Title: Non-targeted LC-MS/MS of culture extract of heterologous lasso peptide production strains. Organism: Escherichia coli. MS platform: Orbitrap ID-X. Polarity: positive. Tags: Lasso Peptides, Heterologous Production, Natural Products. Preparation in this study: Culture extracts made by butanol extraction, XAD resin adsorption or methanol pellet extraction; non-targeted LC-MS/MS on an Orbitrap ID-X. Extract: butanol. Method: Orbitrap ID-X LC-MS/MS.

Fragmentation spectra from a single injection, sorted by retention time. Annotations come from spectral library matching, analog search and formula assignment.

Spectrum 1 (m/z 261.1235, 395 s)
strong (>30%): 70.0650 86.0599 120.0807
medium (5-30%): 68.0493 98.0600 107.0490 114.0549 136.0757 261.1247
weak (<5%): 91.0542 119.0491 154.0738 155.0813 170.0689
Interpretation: Likely formula C14H16N2O3 ([M+H]+, ion C14H17N2O3+). Class: Carboxylic acids and derivatives.
Candidates for C14H16N2O3 [M+H]+, with the chance of each: cyclo(Phe-4-Hyp), O=C1C(Cc2ccccc2)N=C(O)C2CC(O)CN12: 0.30; cyclo(tyrosyl-prolyl), O=C1NC(Cc2ccc(O)cc2)C(=O)N2CCCC12: 0.27; cyclo(-L-Phe-D-6-Hyp), O=C1C(Cc2ccccc2)N=C(O)C2(O)CCCN12: 0.09; O=C1NC(Cc2ccccc2)C(=O)N2CCC(O)C12: 0.03; none of these: 0.31
Peaks: 68.0493: C4H6N+; 70.0650: C4H8N+; 86.0599: C4H8NO+; 98.0600: C5H8NO+; 107.0490: C7H7O+; 114.0549: C5H8NO2+; 120.0807: C8H10N+; 136.0757: C8H10NO+; 155.0813: C7H11N2O2+; 261.1247: precursor

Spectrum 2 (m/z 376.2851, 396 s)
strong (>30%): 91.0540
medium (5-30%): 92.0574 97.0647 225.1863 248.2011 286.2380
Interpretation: The ion is C23H38NO3+.
Candidates for C23H37NO3 [M+H]+, with the chance of each: O=C(O)CCCCCCCCCCCCCCC(=O)NCc1ccccc1 (in silico): 0.15; none of these: 0.85
Peaks: 91.0540: C7H7+; 97.0647: C6H9O+; 248.2011: C16H26NO+; 286.2380: C16H32NO3+ (loss of C7H6)

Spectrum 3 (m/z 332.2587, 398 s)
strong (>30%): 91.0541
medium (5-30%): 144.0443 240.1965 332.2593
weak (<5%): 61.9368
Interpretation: The ion is C21H34NO2+.
Peaks: 91.0541: C7H7+; 144.0443: C9H6NO+; 240.1965: C14H26NO2+ (loss of C7H8); 332.2593: precursor

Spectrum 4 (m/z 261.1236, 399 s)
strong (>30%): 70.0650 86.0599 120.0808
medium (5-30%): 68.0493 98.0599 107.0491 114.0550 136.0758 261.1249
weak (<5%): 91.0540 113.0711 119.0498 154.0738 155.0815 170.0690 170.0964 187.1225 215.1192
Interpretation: Likely formula C14H16N2O3 ([M+H]+, ion C14H17N2O3+). Class: Carboxylic acids and derivatives.
Candidates for C14H16N2O3 [M+H]+, with the chance of each: cyclo(Phe-4-Hyp), O=C1C(Cc2ccccc2)N=C(O)C2CC(O)CN12: 0.30; cyclo(tyrosyl-prolyl), O=C1NC(Cc2ccc(O)cc2)C(=O)N2CCCC12: 0.27; cyclo(-L-Phe-D-6-Hyp), O=C1C(Cc2ccccc2)N=C(O)C2(O)CCCN12: 0.09; O=C1NC(Cc2ccccc2)C(=O)N2CCC(O)C12: 0.03; none of these: 0.31
Peaks: 68.0493: C4H6N+; 70.0650: C4H8N+; 86.0599: C4H8NO+; 98.0599: C5H8NO+; 107.0491: C7H7O+; 114.0550: C5H8NO2+; 120.0808: C8H10N+; 136.0758: C8H10NO+; 261.1249: precursor

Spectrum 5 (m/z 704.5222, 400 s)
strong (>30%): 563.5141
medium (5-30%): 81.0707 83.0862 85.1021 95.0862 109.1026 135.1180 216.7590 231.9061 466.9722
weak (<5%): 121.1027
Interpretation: The ion is C38H75NO8P+. Class: Glycerophospholipids.
Peaks: 81.0707: C6H9+; 83.0862: C6H11+; 95.0862: C7H11+; 563.5141: C33H72O4P+

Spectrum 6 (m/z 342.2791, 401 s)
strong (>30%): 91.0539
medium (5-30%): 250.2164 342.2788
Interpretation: The ion is C23H36NO+.
Candidates for C23H35NO [M+H]+, with the chance of each: 1-(8-benzyl-8-azabicyclo[3.2.1]octan-3-yl)nonan-1-one, CCCCCCCCC(=O)C1CC2CCC(C1)N2Cc1ccccc1: 0.08; 1-(9-benzyl-9-azabicyclo[3.3.1]nonan-3-yl)octan-1-one, CCCCCCCC(=O)C1CC2CCCC(C1)N2Cc1ccccc1: 0.07; none of these: 0.85
Peaks: 91.0539: C7H7+; 250.2164: C16H28NO+ (loss of C7H8); 342.2788: precursor

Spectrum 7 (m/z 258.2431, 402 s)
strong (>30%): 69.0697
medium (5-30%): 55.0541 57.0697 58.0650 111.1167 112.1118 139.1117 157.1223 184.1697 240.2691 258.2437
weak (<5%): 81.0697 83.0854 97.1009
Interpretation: Likely formula C15H31NO2 ([M+H]+, ion C15H32NO2+). Class: Fatty Acyls.
Peaks: 55.0541: C4H7+; 57.0697: C4H9+; 58.0650: C3H8N+; 69.0697: C5H9+; 83.0854: C6H11+; 97.1009: C7H13+; 111.1167: C8H15+; 112.1118: C7H14N+; 139.1117: C9H15O+; 157.1223: C9H17O2+; 184.1697: C11H22NO+ (loss of C4H10O); 258.2437: precursor

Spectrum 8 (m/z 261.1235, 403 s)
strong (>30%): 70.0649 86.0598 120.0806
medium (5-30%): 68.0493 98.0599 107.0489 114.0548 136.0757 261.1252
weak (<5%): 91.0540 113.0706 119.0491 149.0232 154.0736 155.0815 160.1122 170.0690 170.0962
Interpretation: Likely formula C14H16N2O3 ([M+H]+, ion C14H17N2O3+). Class: Carboxylic acids and derivatives.
Candidates for C14H16N2O3 [M+H]+, with the chance of each: cyclo(Phe-4-Hyp), O=C1C(Cc2ccccc2)N=C(O)C2CC(O)CN12: 0.30; cyclo(tyrosyl-prolyl), O=C1NC(Cc2ccc(O)cc2)C(=O)N2CCCC12: 0.27; cyclo(-L-Phe-D-6-Hyp), O=C1C(Cc2ccccc2)N=C(O)C2(O)CCCN12: 0.09; O=C1NC(Cc2ccccc2)C(=O)N2CCC(O)C12: 0.03; none of these: 0.31
Peaks: 68.0493: C4H6N+; 70.0649: C4H8N+; 86.0598: C4H8NO+; 98.0599: C5H8NO+; 107.0489: C7H7O+; 114.0548: C5H8NO2+; 120.0806: C8H10N+; 136.0757: C8H10NO+; 261.1252: precursor

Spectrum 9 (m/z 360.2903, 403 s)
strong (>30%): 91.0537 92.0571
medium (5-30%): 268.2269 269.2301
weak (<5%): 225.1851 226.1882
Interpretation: The ion is C23H38NO2+.
Peaks: 91.0537: C7H7+; 268.2269: C16H30NO2+ (loss of C7H8)

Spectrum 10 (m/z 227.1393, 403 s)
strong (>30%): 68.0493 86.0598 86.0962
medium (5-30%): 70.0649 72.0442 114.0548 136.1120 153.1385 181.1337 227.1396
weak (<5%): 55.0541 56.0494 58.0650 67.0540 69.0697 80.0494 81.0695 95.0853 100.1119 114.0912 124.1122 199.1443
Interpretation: Formula C11H18N2O3, ion [M+H]+. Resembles cyclo(L-Leu-L-4-Hyp) (CC(C)CC1NC(=O)C2CC(O)CN2C1=O) but not peak for peak; possibly an isomer. Compound class: Organic acids and derivatives > Carboxylic acids and derivatives.
Peaks: 58.0650: C3H8N+; 67.0540: C5H7+; 68.0493: C4H6N+; 69.0697: C5H9+; 70.0649: C4H8N+; 72.0442: C3H6NO+; 80.0494: C5H6N+; 81.0695: C6H9+; 86.0598: C4H8NO+; 86.0962: C5H12N+; 114.0548: C5H8NO2+; 114.0912: C6H12NO+; 124.1122: C8H14N+; 136.1120: C9H14N+ (loss of C2H5NO3); 153.1385: C9H17N2+ (loss of C2H2O3); 181.1337: C10H17N2O+ (loss of CH2O2); 199.1443: C10H19N2O2+ (loss of CO); 227.1396: precursor

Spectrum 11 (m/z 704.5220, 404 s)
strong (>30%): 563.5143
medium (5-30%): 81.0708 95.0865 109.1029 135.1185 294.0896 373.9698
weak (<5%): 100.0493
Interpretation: The ion is C38H75NO8P+. Class: Glycerophospholipids.
Peaks: 81.0708: C6H9+; 294.0896: C14H17NO4P+; 563.5143: C33H72O4P+

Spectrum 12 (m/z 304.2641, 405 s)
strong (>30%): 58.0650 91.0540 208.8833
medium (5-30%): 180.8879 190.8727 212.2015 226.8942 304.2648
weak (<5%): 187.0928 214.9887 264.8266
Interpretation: Likely formula C20H34NO ([M]+, ion C20H34NO+). Class: Benzene and substituted derivatives.
Candidates for C20H34NO [M]+, with the chance of each: CC(=O)CCCCCCCCC[N+](C)(C)Cc1ccccc1 (in silico): 0.22; none of these: 0.78
Peaks: 58.0650: C3H8N+; 91.0540: C7H7+; 212.2015: C13H26NO+ (loss of C7H8); 304.2648: precursor

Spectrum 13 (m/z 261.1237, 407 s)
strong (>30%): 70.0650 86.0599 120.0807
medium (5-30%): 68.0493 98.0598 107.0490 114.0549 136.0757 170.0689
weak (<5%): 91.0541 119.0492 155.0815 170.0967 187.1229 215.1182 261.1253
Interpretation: Likely formula C14H16N2O3 ([M+H]+, ion C14H17N2O3+). Class: Carboxylic acids and derivatives.
Candidates for C14H16N2O3 [M+H]+, with the chance of each: cyclo(Phe-4-Hyp), O=C1C(Cc2ccccc2)N=C(O)C2CC(O)CN12: 0.30; cyclo(tyrosyl-prolyl), O=C1NC(Cc2ccc(O)cc2)C(=O)N2CCCC12: 0.27; cyclo(-L-Phe-D-6-Hyp), O=C1C(Cc2ccccc2)N=C(O)C2(O)CCCN12: 0.09; O=C1NC(Cc2ccccc2)C(=O)N2CCC(O)C12: 0.03; none of these: 0.31
Peaks: 68.0493: C4H6N+; 70.0650: C4H8N+; 86.0599: C4H8NO+; 98.0598: C5H8NO+; 107.0490: C7H7O+; 114.0549: C5H8NO2+; 120.0807: C8H10N+; 136.0757: C8H10NO+; 261.1253: precursor

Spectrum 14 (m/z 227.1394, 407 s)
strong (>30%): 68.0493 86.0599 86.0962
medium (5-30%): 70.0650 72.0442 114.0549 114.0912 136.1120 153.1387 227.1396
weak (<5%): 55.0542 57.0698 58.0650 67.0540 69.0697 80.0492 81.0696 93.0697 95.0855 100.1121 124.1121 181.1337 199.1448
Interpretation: Tentative: cyclo(L-Leu-L-4-Hyp) (C11H18N2O3, [M+H]+), C1(=O)NC(CC(C)C)C(=O)N2CC(O)CC12, or a close isomer. Belongs to Organic acids and derivatives / Carboxylic acids and derivatives.
Peaks: 58.0650: C3H8N+; 67.0540: C5H7+; 68.0493: C4H6N+; 69.0697: C5H9+; 70.0650: C4H8N+; 72.0442: C3H6NO+; 80.0492: C5H6N+; 81.0696: C6H9+; 86.0599: C4H8NO+; 86.0962: C5H12N+; 93.0697: C7H9+; 114.0549: C5H8NO2+; 114.0912: C6H12NO+; 124.1121: C8H14N+; 136.1120: C9H14N+ (loss of C2H5NO3); 153.1387: C9H17N2+ (loss of C2H2O3); 181.1337: C10H17N2O+ (loss of CH2O2); 199.1448: C10H19N2O2+ (loss of CO); 227.1396: precursor

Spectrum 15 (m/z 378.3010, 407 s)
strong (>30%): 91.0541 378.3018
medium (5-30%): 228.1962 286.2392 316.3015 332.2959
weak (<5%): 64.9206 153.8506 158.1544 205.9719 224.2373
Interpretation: The ion is C23H40NO3+.
Peaks: 91.0541: C7H7+; 228.1962: C13H26NO2+; 378.3018: precursor

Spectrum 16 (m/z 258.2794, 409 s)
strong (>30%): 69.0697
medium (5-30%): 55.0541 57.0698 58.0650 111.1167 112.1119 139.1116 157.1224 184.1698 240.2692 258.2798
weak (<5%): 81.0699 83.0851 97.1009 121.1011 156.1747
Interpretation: Likely formula C16H35NO ([M+H]+, ion C16H36NO+).
Peaks: 55.0541: C4H7+; 57.0698: C4H9+; 58.0650: C3H8N+; 69.0697: C5H9+; 111.1167: C8H15+; 112.1119: C7H14N+; 240.2692: C16H34N+ (loss of H2O); 258.2798: precursor

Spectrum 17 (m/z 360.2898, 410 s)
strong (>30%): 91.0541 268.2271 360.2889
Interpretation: The ion is C23H38NO2+. Class: Benzene and substituted derivatives.
Peaks: 91.0541: C7H7+; 268.2271: C16H30NO2+ (loss of C7H8); 360.2889: precursor

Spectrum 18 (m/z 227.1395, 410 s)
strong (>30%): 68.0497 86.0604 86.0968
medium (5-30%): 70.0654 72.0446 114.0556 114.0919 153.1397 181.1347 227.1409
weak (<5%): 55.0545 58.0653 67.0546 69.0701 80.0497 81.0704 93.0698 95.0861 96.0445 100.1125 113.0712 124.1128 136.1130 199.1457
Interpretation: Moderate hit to cyclo(L-Leu-L-4-Hyp), CC(C)CC1NC(=O)C2CC(O)CN2C1=O; C11H18N2O3 as [M+H]+. The formula is firmer than the structure. Class: Organic acids and derivatives > Carboxylic acids and derivatives.
Peaks: 58.0653: C3H8N+; 67.0546: C5H7+; 68.0497: C4H6N+; 69.0701: C5H9+; 70.0654: C4H8N+; 72.0446: C3H6NO+; 80.0497: C5H6N+; 81.0704: C6H9+; 86.0604: C4H8NO+; 86.0968: C5H12N+; 93.0698: C7H9+; 96.0445: C5H6NO+; 114.0556: C5H8NO2+; 114.0919: C6H12NO+; 124.1128: C8H14N+; 227.1409: precursor
